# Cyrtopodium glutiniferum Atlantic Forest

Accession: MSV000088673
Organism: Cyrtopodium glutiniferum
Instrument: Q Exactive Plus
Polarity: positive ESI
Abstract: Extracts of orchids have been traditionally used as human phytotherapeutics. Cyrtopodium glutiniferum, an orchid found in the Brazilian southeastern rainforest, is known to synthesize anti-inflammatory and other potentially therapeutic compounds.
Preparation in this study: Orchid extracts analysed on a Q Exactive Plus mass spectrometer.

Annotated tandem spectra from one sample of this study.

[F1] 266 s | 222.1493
strong (>30%): 121.065 [C8H9O+] 164.108 [C10H14NO+ (C3H6O lost)]
medium (5-30%): 122.069 165.111 222.148 [precursor]
weak (<5%): 58.066 [C3H8N+] 81.034 85.029 91.055 [C7H7+] 93.071 [C7H9+] 97.029 107.050 108.045 119.050 [C8H7O+] 135.045 137.046 149.024 163.039 176.071 178.123 194.081 204.065 205.100 205.135
Annotation: Composition C13H20NO2+; not identified further. Likely class: Phenols.

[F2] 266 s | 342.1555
strong (>30%): 85.029 [C4H5O2+] 121.065 [C8H9O+] 163.061 [C6H11O5+] 324.145 [C16H22NO6+ (H2O lost)]
medium (5-30%): 69.034 [C4H5O+] 70.066 [C4H8N+] 93.071 [C7H9+] 107.050 [C7H7O+] 122.069 126.056 [C6H8NO2+] 127.040 [C6H7O3+] 145.050 [C6H9O4+] 182.082 [C9H12NO3+] 184.098 [C9H14NO3+] 226.108 [C11H16NO4+] 306.135 [C16H20NO5+ (2 H2O lost)] 325.148 342.154 [precursor]
weak (<5%): 61.029 73.029 87.045 91.040 91.055 97.029 [C5H5O2+] 98.061 99.045 103.055 [C8H7+] 116.071 138.091 [C8H12NO+] 146.081 154.086 163.097 213.124 246.114 [C14H16NO3+ (C2H8O4 lost)] 324.111 325.112
Annotation: Composition C16H24NO7+; not identified further.
Possible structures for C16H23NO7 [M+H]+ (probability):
CC(=O)NCCc1ccc(OC2OC(CO)C(O)C(O)C2O)cc1 7%
O=C(CC1OC(CO)C(O)C(O)C1O)NCCc1ccc(O)cc1 (in silico) 6%
not listed 87%

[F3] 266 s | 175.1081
strong (>30%): 70.066 [C4H8N+] 80.050 [C5H6N+ (C2H9NO3 lost)] 81.034 [C5H5O+ (C2H10N2O2 lost)] 108.045 [C6H6NO+ (CH9NO2 lost)] 112.076 [C6H10NO+ (CH5NO2 lost)] 113.060 [C6H9O2+ (CH6N2O lost)] 148.076 158.061
medium (5-30%): 68.050 [C4H6N+] 69.034 [C4H5O+] 71.069 72.045 [C3H6NO+] 74.061 [C3H8NO+] 84.081 [C5H10N+ (C2H5NO3 lost)] 85.029 [C4H5O2+ (C3H10N2O lost)] 87.045 [C4H7O2+ (C3H8N2O lost)] 88.022 98.061 [C5H8NO+ (C2H7NO2 lost)] 98.985 100.040 [C4H6NO2+ (C3H9NO lost)] 101.061 [C5H9O2+ (C2H6N2O lost)] 114.064 116.071 [C5H10NO2+ (C2H5NO lost)] 120.081 126.055 [C6H8NO2+ (CH7NO lost)] 130.032 130.066 130.087 [C6H12NO2+ (CH3NO lost)] 130.123 134.061 140.071 [C7H10NO2+ (H2O + NH3 lost)] 144.081 147.044 158.081 [C7H12NO3+ (NH3 lost)]
weak (<5%): 91.055 133.052
Annotation: Composition C7H15N2O3+; not identified further.

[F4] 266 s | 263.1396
strong (>30%): 85.077 [C4H9N2+] 179.071 [C10H11O3+ (C4H8N2 lost)] 263.140 [precursor]
medium (5-30%): 70.066 [C4H8N+] 107.050 [C7H7O+] 121.065 [C8H9O+] 127.040 [C6H7O3+] 138.092 [C8H12NO+] 177.067 [C9H9N2O2+ (C5H10O lost)] 180.074 245.129 [C14H17N2O2+ (H2O lost)] 246.080 247.072
weak (<5%): 81.034 83.050 84.081 86.080 87.045 [C4H7O2+] 105.070 110.097 111.045 [C6H7O2+] 148.076 204.103 217.098 218.118 219.113 222.076 245.094
Annotation: Best ion formula, uncertain: C14H19N2O3+.

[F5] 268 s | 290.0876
strong (>30%): 84.045 [C4H6NO+] 126.056 [C6H8NO2+] 129.055 [C6H9O3+]
medium (5-30%): 59.050 [C3H7O+] 69.034 [C4H5O+] 85.029 [C4H5O2+] 86.061 [C4H8NO+] 90.056 [C3H8NO2+] 97.029 [C5H5O2+] 98.061 [C5H8NO+] 101.060 [C5H9O2+] 108.045 [C6H6NO+] 109.029 [C6H5O2+] 127.039 [C6H7O3+] 127.059 129.019 [C5H5O4+] 161.093 168.066 [C8H10NO3+] 290.088 [precursor]
weak (<5%): 68.998 70.066 80.050 81.034 85.048 96.045 99.045 107.050 [C7H7O+] 115.039 [C5H7O3+] 132.066 137.060 169.069 184.097 186.076 244.118 272.077 272.114
Annotation: Best ion formula, uncertain: C11H16NO8+.
Possible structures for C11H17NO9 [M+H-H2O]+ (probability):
CC(=O)N(C(=O)CC(=O)O)C1C(O)OC(CO)C(O)C1O 16%
CC(=O)NC1C(O)OC(COC(=O)CC(=O)O)C(O)C1O (in silico) 9%
not listed 75%

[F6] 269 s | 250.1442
strong (>30%): 98.985 107.050 [C7H7O+] 144.102 [C7H14NO2+] 206.082 [C11H12NO3+ (C3H8 lost)]
medium (5-30%): 72.082 [C4H10N+] 84.082 [C5H10N+] 98.097 [C6H12N+] 99.100 108.053 145.106 173.072 215.082 233.093 250.145 [precursor]
weak (<5%): 73.085 81.034 83.050 85.029 115.124 116.996 122.060 137.060 148.076 149.024 150.055 151.123 161.060 161.072 174.993 186.092 [C12H12NO+ (C2H8O2 lost)] 187.087 203.082 204.102 232.095 233.119
Annotation: Composition C14H20NO3+; not identified further.

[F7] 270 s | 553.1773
strong (>30%): 69.034 [C4H5O+] 81.034 [C5H5O+] 85.029 [C4H5O2+] 97.029 [C5H5O2+] 109.029 [C6H5O2+] 127.039 [C6H7O3+] 187.061 [C8H11O5+]
medium (5-30%): 70.066 99.045 [C5H7O2+] 107.050 [C7H7O+] 110.072 145.050 [C6H9O4+] 188.064 205.072 [C8H13O6+] 271.083 [C12H15O7+] 274.093 553.180 [precursor]
weak (<5%): 61.029 67.055 71.050 [C4H7O+] 83.014 84.081 85.065 103.039 108.053 111.044 [C6H7O2+] 117.038 154.086 169.050 208.062 212.102 215.056 245.096 319.022 331.102 391.125
Annotation: Composition C22H33O16+; not identified further.

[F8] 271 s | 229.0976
strong (>30%): 156.081 [C11H10N+ (C2H3NO2 lost)] 168.081 [C12H10N+ (CH3NO2 lost)] 183.092 [C12H11N2+ (CH2O2 lost)] 229.098 [precursor]
medium (5-30%): 70.066 [C4H8N+] 72.082 81.034 [C5H5O+] 84.045 [C4H6NO+] 86.097 116.071 127.040 129.070 [C10H9+] 144.081 [C10H10N+ (C3H3NO2 lost)] 157.085 183.113 184.096 185.108 [C12H13N2+ (CO2 lost)] 194.082 212.092
weak (<5%): 55.055 83.086 86.061 95.050 98.061 [C5H8NO+] 109.029 118.087 125.060 [C7H9O2+] 128.071 167.072 169.075 169.086 170.083 184.076 188.092 193.050 212.071 [C13H10NO2+ (NH3 lost)]
Annotation: Composition C13H13N2O2+; not identified further.

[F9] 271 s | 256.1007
strong (>30%): 104.054 [C4H10NS+] 107.050 [C7H7O+] 150.059 [C5H12NO2S+]
medium (5-30%): 56.050 [C3H6N+] 102.056 [C4H8NO2+] 108.053 125.061 [C7H9O2+] 133.032 [C5H9O2S+] 151.063 169.032 [C8H9O2S+ (C4H9NO lost)]
weak (<5%): 61.012 [C2H5S+] 70.066 121.065 124.076 137.060 140.071 [C7H10NO2+] 155.016 165.055 170.035 183.066 238.109
Annotation: Likely formula C12H17NO3S ([M+H]+, ion C12H18NO3S+).
Possible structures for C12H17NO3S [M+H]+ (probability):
CSCCC(NCc1ccccc1O)C(=O)O 30%
CSCCC(NCc1ccc(O)cc1)C(=O)O 4%
not listed 66%

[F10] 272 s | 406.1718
strong (>30%): 167.071 [C9H11O3+] 177.055 [C10H9O3+] 227.092 [C11H15O5+]
medium (5-30%): 85.029 [C4H5O2+] 107.050 [C7H7O+] 121.065 [C8H9O+] 137.060 [C8H9O2+] 149.060 [C9H9O2+] 155.016 168.074 178.059 209.081 [C11H13O4+] 228.095
weak (<5%): 69.034 70.066 97.029 [C5H5O2+] 127.039 138.056 180.087 210.085
Annotation: Likely formula C17H24O10 ([M+NH4]+, ion C17H28NO10+).
Possible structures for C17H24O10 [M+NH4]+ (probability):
COc1cc(CCC(=O)O)cc(OC)c1OC1OC(CO)C(O)C(O)C1O (in silico) 16%
COc1cc(CCC(=O)OC2OC(CO)C(O)C(O)C2O)cc(OC)c1O (in silico) 3%
not listed 81%

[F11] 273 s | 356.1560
strong (>30%): 69.034 [C4H5O+] 70.066 85.029 [C4H5O2+] 87.008 [C3H3O3+] 105.019 [C3H5O4+] 109.029 [C6H5O2+] 127.040 [C6H7O3+] 137.060 [C8H9O2+] 303.108 [C13H19O8+ (2 H2O + NH3 lost)]
medium (5-30%): 61.029 [C2H5O2+] 73.066 [C4H9O+] 81.034 [C5H5O+] 97.029 [C5H5O2+] 99.045 [C5H7O2+] 101.061 [C5H9O2+] 107.050 [C7H7O+] 128.043 145.050 [C6H9O4+] 159.066 [C7H11O4+] 161.060 [C10H9O2+] 162.068 [C10H10O2+•] 177.055 [C10H9O3+] 181.086 [C10H13O3+] 191.071 [C11H11O3+] 203.071 213.124 231.050 233.081 241.082 249.062 297.113 304.113 321.118 325.108 338.123 339.124
Annotation: Composition C13H26NO10+; not identified further. Possibly formed in the source.

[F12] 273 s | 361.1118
strong (>30%): 361.111 [precursor]
medium (5-30%): 275.110 317.122 [C12H22NaO8+ (CO2 lost)]
weak (<5%): 72.081 84.081 85.029 [C4H5O2+] 86.097 107.050 113.058 [C4H10NaO2+] 127.040 [C6H7O3+] 137.060 [C8H9O2+] 145.050 154.086 163.060 [C6H11O5+] 164.064 227.053 276.115 299.111 [C12H20NaO7+ (CH2O3 lost)] 318.125
Annotation: Likely formula C13H22O10 ([M+Na]+, ion C13H22NaO10+).

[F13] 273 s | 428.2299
strong (>30%): 120.081 [C8H10N+] 322.188 [C15H24N5O3+]
medium (5-30%): 60.057 70.066 [C4H8N+] 107.050 [C7H7O+] 116.071 [C5H10NO2+] 137.060 [C8H9O2+] 158.093 [C6H12N3O2+] 175.120 [C6H15N4O2+] 190.098 [C10H12N3O+] 323.191
weak (<5%): 97.029 110.072 112.088 [C5H10N3+] 115.087 [C5H11N2O+] 121.066 121.084 305.161
Annotation: Likely formula C22H29N5O4 ([M+H]+, ion C22H30N5O4+). Likely class: Carboxylic acids and derivatives.
Possible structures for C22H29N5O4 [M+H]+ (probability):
NC(N)=NCCCC(NC(=O)C(Cc1ccccc1)NCc1ccccc1O)C(=O)O (in silico) 12%
not listed 88%

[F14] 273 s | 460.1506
strong (>30%): 136.062 [C5H6N5+]
medium (5-30%): 61.012 [C2H5S+] 85.029 [C4H5O2+] 97.029 [C5H5O2+] 145.032 [C6H9O2S+] 163.043 [C6H11O3S+] 460.150 [precursor]
weak (<5%): 69.034 [C4H5O+] 70.066 84.082 127.039 129.103 [C6H13N2O+] 137.067
Annotation: Composition C17H26N5O8S+; not identified further.

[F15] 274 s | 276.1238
strong (>30%): 85.029 [C4H5O2+] 115.076 [C6H11O2+] 126.056 [C6H8NO2+] 137.060 [C8H9O2+] 138.055 [C7H8NO2+] 144.081 [C10H10N+] 156.081 [C11H10N+] 258.076 276.124 [precursor]
medium (5-30%): 61.029 [C2H5O2+] 69.034 [C4H5O+] 69.071 [C5H9+] 73.029 [C3H5O2+] 73.065 [C4H9O+] 81.034 [C5H5O+] 81.071 [C6H9+] 84.045 [C4H6NO+] 91.055 [C7H7+] 93.070 [C7H9+] 97.029 [C5H5O2+] 97.065 [C6H9O+] 98.061 [C5H8NO+] 99.045 [C5H7O2+] 101.060 [C5H9O2+] 107.049 [C7H7O+] 127.039 [C6H7O3+] 129.070 [C10H9+] 130.065 [C9H8N+] 132.081 [C9H10N+] 139.051 168.081 [C12H10N+] 186.092 [C12H12NO+ (C3H6O3 lost)] 198.091 230.139 258.113 259.078
Annotation: Composition C15H18NO4+; not identified further.

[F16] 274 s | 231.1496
strong (>30%): 213.139 [C14H17N2+ (H2O lost)] 231.150 [precursor]
medium (5-30%): 69.034 [C4H5O+] 70.066 [C4H8N+] 72.082 [C4H10N+] 158.097 [C11H12N+ (C3H7NO lost)] 170.097 [C12H12N+ (C2H7NO lost)] 214.143
weak (<5%): 81.034 85.029 87.008 144.081 174.092 185.071 188.107
Annotation: Likely formula C14H18N2O ([M+H]+, ion C14H19N2O+).

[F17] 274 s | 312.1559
strong (>30%): 70.066 [C4H8N+] 213.124 [C10H17N2O3+ (C4H5NO2 lost)]
medium (5-30%): 71.069 116.071 [C5H10NO2+] 187.061 [C8H11O5+] 197.093 [C9H13N2O3+] 205.071 214.127
weak (<5%): 69.034 81.034 85.029 97.029 100.040 109.029 [C6H5O2+] 127.039 177.055 312.156 [precursor]
Annotation: Likely formula C14H21N3O5 ([M+H]+, ion C14H22N3O5+).
Possible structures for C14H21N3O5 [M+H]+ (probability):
CC(=O)NCC(=O)N1CCCC1C(=O)N1CCCC1C(=O)O (in silico) 20%
not listed 80%

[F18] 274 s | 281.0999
strong (>30%): 136.062 [C5H6N5+] 162.042 [C6H4N5O+]
medium (5-30%): 120.066 [C4H10NO3+] 137.067 281.099 [precursor]
weak (<5%): 74.061 119.036 163.046 178.087 208.007 218.079 236.093 264.086
Annotation: Likely formula C10H12N6O4 ([M+H]+, ion C10H13N6O4+).
Possible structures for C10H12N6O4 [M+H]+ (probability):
3-hydroxy-2-(7H-purin-6-ylcarbamoylamino)butanoic acid, CC(O)C(NC(=O)Nc1ncnc2nc[nH]c12)C(=O)O 61%
not listed 39%
